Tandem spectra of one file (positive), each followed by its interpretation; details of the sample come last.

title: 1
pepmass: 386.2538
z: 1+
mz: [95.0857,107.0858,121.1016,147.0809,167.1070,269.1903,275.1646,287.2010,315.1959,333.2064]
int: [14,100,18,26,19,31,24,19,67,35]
annotation: ["C7H11+","C8H11+","C9H13+","C10H11O+","C10H15O2+","C19H25O+ (CH11NO5 lost)","C17H23O3+ (C3H13NO3 lost)","C19H27O2+ (CH9NO4 lost)","C20H27O3+ (H9NO3 lost)","C20H29O4+ (2 H2O + NH3 lost)"]
Annotation: Likely formula C20H32O6 ([M+NH4]+, ion C20H36NO6+). Class: Prenol lipids. It comes off at 3.1 min.

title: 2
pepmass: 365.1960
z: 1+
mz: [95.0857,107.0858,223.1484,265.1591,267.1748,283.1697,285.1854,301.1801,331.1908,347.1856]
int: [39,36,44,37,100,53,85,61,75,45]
annotation: ["C7H11+","C8H11+","C17H19+ (C3H10O6 lost)","C19H21O+ (CH8O5 lost)","C19H23O+ (CH6O5 lost)","C19H23O2+ (CH6O4 lost)","C19H25O2+ (CH4O4 lost)","C19H25O3+ (CH2O2 + H2O lost)",null,"C20H27O5+ (H2O lost)"]
Annotation: The ion is C20H29O6+. It comes off at 3.1 min.

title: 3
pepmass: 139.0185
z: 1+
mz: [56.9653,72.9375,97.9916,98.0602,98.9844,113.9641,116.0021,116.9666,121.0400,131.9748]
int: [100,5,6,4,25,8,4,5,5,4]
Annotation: Not annotated. It comes off at 3.1 min.

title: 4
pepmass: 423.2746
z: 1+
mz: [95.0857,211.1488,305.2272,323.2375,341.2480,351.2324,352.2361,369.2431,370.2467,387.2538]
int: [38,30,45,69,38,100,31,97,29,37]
annotation: ["C7H11+","C16H19+","C23H29+ (CH10O6 lost)","C23H31O+ (CH8O5 lost)","C23H33O2+ (CH6O4 lost)","C24H31O2+ (H8O4 lost)",null,"C24H33O3+ (3 H2O lost)",null,"C24H35O4+ (2 H2O lost)"]
Annotation: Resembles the [M+H]+ spectrum of 3a-7,12-diketo-cholanic-acid (CC(CCC(=O)O)C1CCC2C3C(=O)CC4CC(O)CCC4(C)C3CC(=O)C12C, m/z 405.2636); the precursor differs by +H2O. That gives C24H39O6+. Probably water added: a hydrated form, or a less dehydrated ion of the same compound; the site is not known. The link is tentative. It comes off at 3.2 min.

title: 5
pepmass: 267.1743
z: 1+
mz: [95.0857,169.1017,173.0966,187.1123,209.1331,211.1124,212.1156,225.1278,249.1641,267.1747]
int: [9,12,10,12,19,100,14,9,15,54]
annotation: ["C7H11+ (C12H12O lost)","C13H13+ (C6H10O lost)","C12H13O+ (C7H10 lost)","C13H15O+ (C6H8 lost)","C16H17+ (C3H6O lost)","C15H15O+ (C4H8 lost)",null,"C16H17O+ (C3H6 lost)","C19H21+ (H2O lost)","C19H23O+ precursor"]
Annotation: The ion is C19H23O+. It comes off at 3.2 min.

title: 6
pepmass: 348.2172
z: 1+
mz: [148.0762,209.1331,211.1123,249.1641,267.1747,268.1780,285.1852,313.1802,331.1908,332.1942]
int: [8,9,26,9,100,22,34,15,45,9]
annotation: [null,null,null,"C19H21+ (CH9NO4 lost)","C19H23O+ (CH7NO3 lost)",null,"C19H25O2+ (CH5NO2 lost)","C20H25O3+ (H2O + NH3 lost)","C20H27O4+ (NH3 lost)",null]
Annotation: Likely formula C20H26O4 ([M+NH4]+, ion C20H30NO4+). It comes off at 3.2 min.
Chance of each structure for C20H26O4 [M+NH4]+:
  C=C(CO)c1ccc2c(c1)C(O)CC1C(C)(C(=O)O)CCCC21C (0.07)
  15-Hydroxy-7-oxodehydroabietic acid, CC(C)(O)c1ccc2c(c1)C(=O)CC1C(C)(C(=O)O)CCCC21C (0.03)
  not listed (0.90)

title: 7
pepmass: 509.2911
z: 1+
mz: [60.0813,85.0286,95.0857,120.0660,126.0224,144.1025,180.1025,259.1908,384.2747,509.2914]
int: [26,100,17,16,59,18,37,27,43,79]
annotation: ["C3H10N+","C4H5O2+","C7H11+","C4H10NO3+","C2H8NO3S+","C7H14NO2+","C10H14NO2+","C14H27O4+","C21H38NO5+ (C2H7NO3S lost)","C23H45N2O8S+ precursor"]
Annotation: Likely formula C23H44N2O8S ([M+H]+, ion C23H45N2O8S+). Class: Fatty Acyls. It comes off at 3.2 min.
Chance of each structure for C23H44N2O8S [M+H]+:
  C[N+](C)(C)CC(CC(=O)[O-])OC(=O)CCCCCCCCCCCCC(=O)NCCS(=O)(=O)O (in silico) (0.22)
  not listed (0.78)

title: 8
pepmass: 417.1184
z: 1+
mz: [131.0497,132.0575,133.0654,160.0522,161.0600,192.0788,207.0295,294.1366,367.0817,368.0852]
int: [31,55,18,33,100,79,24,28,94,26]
annotation: ["C9H7O+","C9H8O+•","C9H9O+","C10H8O2+•","C10H9O2+","C11H12O3+•","C10H7O5+",null,"C20H15O7+ (CH6O2 lost)",null]
Annotation: The ion is C21H21O9+. Class: Coumarinolignans. It comes off at 3.2 min.

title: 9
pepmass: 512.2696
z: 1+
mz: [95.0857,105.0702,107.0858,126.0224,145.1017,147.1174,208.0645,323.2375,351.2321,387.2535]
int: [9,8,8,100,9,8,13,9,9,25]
annotation: ["C7H11+","C8H9+","C8H11+","C2H8NO3S+","C11H13+","C11H15+","C7H14NO4S+",null,"C24H31O2+ (C2H11NO5S lost)","C24H35O4+ (C2H7NO3S lost)"]
Annotation: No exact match. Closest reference: taurohyocholic acid, CC(CCC(=O)NCCS(=O)(=O)O)C1CCC2C3C(O)C(O)C4CC(O)CCC4(C)C3CCC12C ([M+H-2H2O]+ 480.2778), shifted by +31.9898 (+O2). That gives C26H42NO7S+. Most simply two more oxygens, position undetermined. The formula is firmer than the structure. It comes off at 3.3 min.

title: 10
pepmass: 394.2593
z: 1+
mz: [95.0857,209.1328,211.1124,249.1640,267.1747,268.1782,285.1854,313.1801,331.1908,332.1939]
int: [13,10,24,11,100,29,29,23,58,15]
annotation: ["C7H11+","C16H17+ (C6H19NO5 lost)","C15H15O+ (C7H21NO4 lost)","C19H21+ (C3H15NO5 lost)","C19H23O+ (C3H13NO4 lost)",null,"C19H25O2+ (C3H11NO3 lost)","C20H25O3+ (C2H11NO2 lost)","C20H27O4+ (C2H9NO lost)",null]
Annotation: The ion is C22H36NO5+. Class: Prenol lipids. It comes off at 3.3 min.

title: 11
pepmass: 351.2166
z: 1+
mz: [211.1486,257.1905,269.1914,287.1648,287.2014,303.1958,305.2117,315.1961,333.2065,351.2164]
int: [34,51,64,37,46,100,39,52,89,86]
annotation: [null,"C18H25O+ (C2H6O4 lost)","C19H25O+ (CH6O4 lost)","C18H23O3+ (C2H8O2 lost)","C19H27O2+ (CH2O2 + H2O lost)","C19H27O3+ (CH4O2 lost)","C19H29O3+ (CH2O2 lost)","C20H27O3+ (2 H2O lost)","C20H29O4+ (H2O lost)","C20H31O5+ precursor"]
Annotation: The ion is C20H31O5+. It comes off at 3.4 min.

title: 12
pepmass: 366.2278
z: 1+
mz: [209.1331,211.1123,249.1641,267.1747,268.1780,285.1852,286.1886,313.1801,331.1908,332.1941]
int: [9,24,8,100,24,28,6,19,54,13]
annotation: [null,null,"C19H21+ (CH11NO5 lost)","C19H23O+ (CH9NO4 lost)",null,"C19H25O2+ (CH7NO3 lost)",null,"C20H25O3+ (2 H2O + NH3 lost)","C20H27O4+ (H2O + NH3 lost)",null]
Annotation: Likely formula C20H28O5 ([M+NH4]+, ion C20H32NO5+). Class: Prenol lipids. It comes off at 3.4 min.

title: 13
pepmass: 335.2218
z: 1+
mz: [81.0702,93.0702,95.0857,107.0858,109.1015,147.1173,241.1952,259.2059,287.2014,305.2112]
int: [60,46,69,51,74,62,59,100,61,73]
annotation: ["C6H9+","C7H9+","C7H11+","C8H11+","C8H13+","C11H15+ (C9H16O4 lost)","C18H25+ (C2H6O4 lost)","C18H27O+ (C2H4O3 lost)","C19H27O2+ (CH4O2 lost)","C19H29O3+ (CH2O lost)"]
Annotation: The ion is C20H31O4+. It comes off at 3.4 min.

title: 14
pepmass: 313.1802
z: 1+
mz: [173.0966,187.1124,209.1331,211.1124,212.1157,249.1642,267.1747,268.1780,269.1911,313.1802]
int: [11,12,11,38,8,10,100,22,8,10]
annotation: ["C12H13O+ (C8H12O2 lost)","C13H15O+ (C7H10O2 lost)","C16H17+ (C4H8O3 lost)","C15H15O+ (C5H10O2 lost)",null,"C19H21+ (CH2O2 + H2O lost)","C19H23O+ (CH2O2 lost)",null,"C19H25O+ (CO2 lost)","C20H25O3+ precursor"]
Annotation: The ion is C20H25O3+. It comes off at 3.4 min.

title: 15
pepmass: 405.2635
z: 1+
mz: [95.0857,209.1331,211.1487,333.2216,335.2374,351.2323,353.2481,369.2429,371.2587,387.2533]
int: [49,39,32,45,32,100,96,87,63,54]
annotation: ["C7H11+","C16H17+ (C8H20O5 lost)","C16H19+ (C8H18O5 lost)","C24H29O+ (H8O4 lost)",null,"C24H31O2+ (3 H2O lost)",null,"C24H33O3+ (2 H2O lost)",null,"C24H35O4+ (H2O lost)"]
Annotation: The ion is C24H37O5+. Class: Steroids and steroid derivatives. It comes off at 3.4 min.

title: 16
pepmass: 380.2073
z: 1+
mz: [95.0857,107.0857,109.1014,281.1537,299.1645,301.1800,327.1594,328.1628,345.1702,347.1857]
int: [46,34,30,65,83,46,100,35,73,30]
annotation: ["C7H11+","C8H11+","C8H13+","C19H21O2+ (CH9NO4 lost)","C19H23O3+ (CH7NO3 lost)","C19H25O3+ (CH5NO3 lost)","C20H23O4+ (2 H2O + NH3 lost)",null,"C20H25O5+ (H2O + NH3 lost)",null]
Annotation: Likely formula C20H26O6 ([M+NH4]+, ion C20H30NO6+). It comes off at 3.5 min.

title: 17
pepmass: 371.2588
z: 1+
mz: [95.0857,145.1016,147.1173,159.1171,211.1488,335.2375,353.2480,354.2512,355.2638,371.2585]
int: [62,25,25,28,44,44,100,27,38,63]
annotation: ["C7H11+","C11H13+","C11H15+","C12H15+","C16H19+ (C8H16O3 lost)","C24H31O+ (2 H2O lost)","C24H33O2+ (H2O lost)",null,null,"C24H35O3+ precursor"]
Annotation: The ion is C24H35O3+. Class: Steroids and steroid derivatives. It comes off at 3.5 min.

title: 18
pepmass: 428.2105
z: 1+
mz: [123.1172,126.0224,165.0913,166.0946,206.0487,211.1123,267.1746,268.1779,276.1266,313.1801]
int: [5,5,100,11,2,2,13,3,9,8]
annotation: ["C9H15+","C2H8NO3S+","C10H13O2+",null,null,null,"C19H23O+ (C2H11NO5S lost)",null,"C12H22NO4S+ (C9H12O2 lost)","C20H25O3+ (CH9NO3S lost)"]
Annotation: The ion is C21H34NO6S+. It comes off at 3.5 min.

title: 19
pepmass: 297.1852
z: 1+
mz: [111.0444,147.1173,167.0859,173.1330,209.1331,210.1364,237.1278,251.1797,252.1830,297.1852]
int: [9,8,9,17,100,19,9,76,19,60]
annotation: ["C6H7O2+ (C14H18 lost)","C11H15+ (C9H10O2 lost)","C13H11+ (C7H14O2 lost)","C13H17+ (C7H8O2 lost)","C16H17+ (C4H8O2 lost)",null,"C17H17O+ (C3H8O lost)","C19H23+ (CH2O2 lost)",null,"C20H25O2+ precursor"]
Annotation: Likely formula C20H24O2 ([M+H]+, ion C20H25O2+). It comes off at 3.5 min.
Chance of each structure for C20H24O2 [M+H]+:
  CC(C)c1ccc2c(c1)CCC1C3=C(CCC21C)C(=O)OC3 (0.44)
  not listed (0.56)

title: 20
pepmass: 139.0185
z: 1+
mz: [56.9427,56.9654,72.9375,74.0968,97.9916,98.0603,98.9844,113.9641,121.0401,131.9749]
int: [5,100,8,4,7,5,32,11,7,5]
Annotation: No confident match or formula. It comes off at 3.5 min.

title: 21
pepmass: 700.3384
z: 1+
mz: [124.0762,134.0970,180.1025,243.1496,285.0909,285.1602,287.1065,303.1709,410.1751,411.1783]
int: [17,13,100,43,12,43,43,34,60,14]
annotation: ["C7H10NO+","C9H12N+","C10H14NO2+","C15H19N2O+",null,null,null,"C17H23N2O3+","C19H28N3O5S+",null]
Annotation: Likely formula C35H49N5O8S ([M+H]+, ion C35H50N5O8S+). Class: Tetrapyrroles and derivatives. It comes off at 3.5 min.
Chance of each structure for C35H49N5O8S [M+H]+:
  CCC1=C(C)C(Cc2[nH]c(Cc3[nH]c(CC4NC(=O)C(C)=C4CC)c(C)c3CCC(=O)O)c(CCC(=O)NCCS(=O)(=O)O)c2C)NC1=O (in silico) (0.06)
  CCC1=C(C)C(Cc2[nH]c(Cc3[nH]c(CC4NC(=O)C(C)=C4CC)c(C)c3CCC(=O)NCCS(=O)(=O)O)c(CCC(=O)O)c2C)NC1=O (in silico) (0.05)
  not listed (0.89)

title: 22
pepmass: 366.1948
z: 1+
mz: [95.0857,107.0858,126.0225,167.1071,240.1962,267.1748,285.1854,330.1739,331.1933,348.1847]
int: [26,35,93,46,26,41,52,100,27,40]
annotation: ["C7H11+","C8H11+","C2H8NO3S+","C10H15O2+ (C6H17NO4S lost)","C14H26NO2+ (C2H6O4S lost)",null,null,"C16H28NO4S+ (2 H2O lost)",null,"C16H30NO5S+ (H2O lost)"]
Annotation: Likely formula C16H31NO6S ([M+H]+, ion C16H32NO6S+). It comes off at 3.5 min.
Chance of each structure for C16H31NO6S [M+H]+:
  O=C(O)CCCCCCCCCCCCC(=O)NCCS(=O)(=O)O (in silico) (0.18)
  not listed (0.82)

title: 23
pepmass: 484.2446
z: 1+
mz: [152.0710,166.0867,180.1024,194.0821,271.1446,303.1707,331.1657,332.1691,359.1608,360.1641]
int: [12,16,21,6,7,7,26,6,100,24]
annotation: ["C8H10NO2+","C9H12NO2+","C10H14NO2+","C10H12NO3+","C16H19N2O2+","C17H23N2O3+ (C9H11NO3 lost)","C18H23N2O4+ (C8H11NO2 lost)",null,"C19H23N2O5+ (C7H11NO lost)",null]
Annotation: Likely formula C26H33N3O6 ([M+H]+, ion C26H34N3O6+). Class: Tetrapyrroles and derivatives. It comes off at 3.5 min.

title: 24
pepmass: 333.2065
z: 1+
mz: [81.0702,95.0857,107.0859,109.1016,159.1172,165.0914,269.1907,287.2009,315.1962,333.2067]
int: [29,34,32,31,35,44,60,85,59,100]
annotation: ["C6H9+","C7H11+","C8H11+","C8H13+","C12H15+ (C8H14O4 lost)","C10H13O2+ (C10H16O2 lost)","C19H25O+ (CH2O2 + H2O lost)","C19H27O2+ (CH2O2 lost)","C20H27O3+ (H2O lost)","C20H29O4+ precursor"]
Annotation: The ion is C20H29O4+. It comes off at 3.6 min.

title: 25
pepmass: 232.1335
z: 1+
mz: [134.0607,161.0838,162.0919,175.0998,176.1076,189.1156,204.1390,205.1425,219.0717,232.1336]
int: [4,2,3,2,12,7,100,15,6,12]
annotation: ["C8H8NO+ (C6H10O lost)",null,null,null,"C11H14NO+ (C3H4O lost)",null,"C13H18NO+ (CO lost)",null,null,"C14H18NO2+ precursor"]
Annotation: The ion is C14H18NO2+. It comes off at 3.6 min.

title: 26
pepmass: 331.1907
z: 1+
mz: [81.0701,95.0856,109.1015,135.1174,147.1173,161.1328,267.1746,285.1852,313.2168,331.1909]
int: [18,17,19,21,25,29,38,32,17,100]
annotation: ["C6H9+","C7H11+","C8H13+","C10H15+ (C10H12O4 lost)","C11H15+ (C9H12O4 lost)","C12H17+ (C8H10O4 lost)","C19H23O+ (CH2O2 + H2O lost)","C19H25O2+ (CH2O2 lost)",null,"C20H27O4+ precursor"]
Annotation: The ion is C20H27O4+. It comes off at 3.6 min.

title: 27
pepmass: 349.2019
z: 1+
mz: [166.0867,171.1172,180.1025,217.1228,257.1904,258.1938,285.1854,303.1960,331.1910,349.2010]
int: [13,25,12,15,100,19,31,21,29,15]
annotation: [null,"C13H15+ (C7H14O5 lost)",null,"C14H17O2+ (C6H12O3 lost)","C18H25O+ (C2H4O4 lost)",null,"C19H25O2+ (CH2O2 + H2O lost)","C19H27O3+ (CH2O2 lost)","C20H27O4+ (H2O lost)","C20H29O5+ precursor"]
Annotation: The ion is C20H29O5+. It comes off at 3.6 min.

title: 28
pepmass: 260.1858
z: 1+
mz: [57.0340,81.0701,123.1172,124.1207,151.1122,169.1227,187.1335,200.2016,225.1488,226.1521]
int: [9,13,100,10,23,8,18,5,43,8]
annotation: ["C3H5O+","C6H9+ (C7H17NO4 lost)","C9H15+ (C4H11NO4 lost)",null,"C10H15O+ (C3H11NO3 lost)","C10H17O2+ (C3H9NO2 lost)","C10H19O3+ (C3H7NO lost)",null,"C13H21O3+ (H2O + NH3 lost)",null]
Annotation: Likely formula C13H22O4 ([M+NH4]+, ion C13H26NO4+). It comes off at 3.6 min.

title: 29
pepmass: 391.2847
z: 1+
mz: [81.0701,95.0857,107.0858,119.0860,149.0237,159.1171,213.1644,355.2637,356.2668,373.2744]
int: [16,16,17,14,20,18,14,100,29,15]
annotation: ["C6H9+","C7H11+","C8H11+","C9H11+","C8H5O3+","C12H15+","C16H21+ (C8H18O4 lost)","C24H35O2+ (2 H2O lost)",null,"C24H37O3+ (H2O lost)"]
Annotation: The ion is C24H39O4+. Class: Steroids and steroid derivatives. It comes off at 3.6 min.

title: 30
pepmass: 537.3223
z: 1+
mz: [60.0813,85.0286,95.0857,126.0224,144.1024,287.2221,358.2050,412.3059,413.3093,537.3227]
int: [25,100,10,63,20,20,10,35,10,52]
annotation: ["C3H10N+","C4H5O2+","C7H11+","C2H8NO3S+","C7H14NO2+","C16H31O4+","C18H32NO4S+ (C7H17NO4 lost)","C23H42NO5+ (C2H7NO3S lost)",null,"C25H49N2O8S+ precursor"]
Annotation: Likely formula C25H48N2O8S ([M+H]+, ion C25H49N2O8S+). Class: Fatty Acyls. It comes off at 3.7 min.
Chance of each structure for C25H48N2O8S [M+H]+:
  C[N+](C)(C)CC(CC(=O)[O-])OC(=O)CCCCCCCCCCCCCCC(=O)NCCS(=O)(=O)O (in silico) (0.21)
  not listed (0.79)

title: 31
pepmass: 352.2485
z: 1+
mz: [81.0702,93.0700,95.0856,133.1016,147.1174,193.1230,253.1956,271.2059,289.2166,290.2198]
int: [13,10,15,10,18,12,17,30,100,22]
annotation: ["C6H9+","C7H9+","C7H11+","C10H13+","C11H15+","C12H17O2+ (C8H17NO2 lost)","C19H25+ (CH9NO4 lost)","C19H27O+ (CH7NO3 lost)","C19H29O2+ (CH5NO2 lost)",null]
Annotation: Likely formula C20H30O4 ([M+NH4]+, ion C20H34NO4+). It comes off at 3.7 min.

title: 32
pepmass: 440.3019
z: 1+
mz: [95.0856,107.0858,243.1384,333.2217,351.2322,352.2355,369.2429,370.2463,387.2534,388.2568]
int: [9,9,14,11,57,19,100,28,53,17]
annotation: ["C7H11+","C8H11+",null,null,"C24H31O2+ (H11NO4 lost)",null,"C24H33O3+ (H9NO3 lost)",null,"C24H35O4+ (2 H2O + NH3 lost)",null]
Annotation: Likely formula C24H38O6 ([M+NH4]+, ion C24H42NO6+). Class: Steroids and steroid derivatives. It comes off at 3.7 min.
Chance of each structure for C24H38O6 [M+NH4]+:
  CC(CCC(=O)O)C1CCC2C3C(=O)C(O)C4CC(O)CCC4(C)C3CC(O)C12C (0.08)
  CC(CCC(=O)O)C1CCC2C3C(O)CC4CC(O)CCC4(C)C3C(O)C(=O)C12C (0.05)
  not listed (0.87)

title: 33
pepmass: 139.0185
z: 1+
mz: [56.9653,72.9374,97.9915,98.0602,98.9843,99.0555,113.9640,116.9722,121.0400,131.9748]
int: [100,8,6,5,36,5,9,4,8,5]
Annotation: Not annotated. It comes off at 3.7 min.

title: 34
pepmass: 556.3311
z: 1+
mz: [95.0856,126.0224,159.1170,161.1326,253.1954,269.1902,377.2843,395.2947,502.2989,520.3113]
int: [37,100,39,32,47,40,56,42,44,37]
annotation: ["C7H11+","C2H8NO3S+","C12H15+","C12H17+","C19H25+","C19H25O+","C27H37O+ (C2H13NO6S lost)","C27H39O2+ (C2H11NO5S lost)","C29H44NO4S+ (3 H2O lost)","C29H46NO5S+ (2 H2O lost)"]
Annotation: Likely formula C29H49NO7S ([M+H]+, ion C29H50NO7S+). Class: Steroids and steroid derivatives. It comes off at 3.7 min.

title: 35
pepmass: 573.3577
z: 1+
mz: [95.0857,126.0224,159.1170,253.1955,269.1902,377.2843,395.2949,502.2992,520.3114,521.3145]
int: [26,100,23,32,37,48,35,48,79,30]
annotation: ["C7H11+","C2H8NO3S+","C12H15+","C19H25+","C19H25O+",null,null,"C29H44NO4S+ (H9NO3 lost)","C29H46NO5S+ (2 H2O + NH3 lost)",null]
Annotation: Likely formula C29H49NO7S ([M+NH4]+, ion C29H53N2O7S+). Class: Steroids and steroid derivatives. It comes off at 3.7 min.

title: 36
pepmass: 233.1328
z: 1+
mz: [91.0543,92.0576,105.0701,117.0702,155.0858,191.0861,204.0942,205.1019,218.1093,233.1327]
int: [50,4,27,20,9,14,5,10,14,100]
annotation: ["C7H7+ (C11H10 lost)",null,"C8H9+ (C10H8 lost)","C9H9+ (C9H8 lost)","C12H11+ (C6H6 lost)","C15H11+ (C3H6 lost)",null,"C16H13+ (C2H4 lost)","C17H14+•","C18H17+ precursor"]
Annotation: The ion is C18H17+. It comes off at 3.7 min.

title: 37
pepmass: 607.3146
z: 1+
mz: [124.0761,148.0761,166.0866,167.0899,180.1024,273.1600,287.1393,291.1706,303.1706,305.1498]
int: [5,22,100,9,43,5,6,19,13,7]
annotation: ["C7H10NO+","C9H10NO+","C9H12NO2+",null,"C10H14NO2+","C16H21N2O2+","C16H19N2O3+","C16H23N2O3+","C17H23N2O3+","C16H21N2O4+"]
Annotation: The ion is C33H43N4O7+. Class: Tetrapyrroles and derivatives. It comes off at 3.8 min.

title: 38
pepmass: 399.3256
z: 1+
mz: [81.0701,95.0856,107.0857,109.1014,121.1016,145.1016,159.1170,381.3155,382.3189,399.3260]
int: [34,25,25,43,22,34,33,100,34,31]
annotation: ["C6H9+","C7H11+","C8H11+","C8H13+","C9H13+","C11H13+","C12H15+","C27H41O+ (H2O lost)",null,"C27H43O2+ precursor"]
Annotation: The ion is C27H43O2+. Class: Steroids and steroid derivatives. It comes off at 3.8 min.

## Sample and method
Organism: Mus musculus
Acquired on: Q-Exactive
Material: feces
Genotype: Apoe knockout
Dataset: ApoEKO IHC mousegut
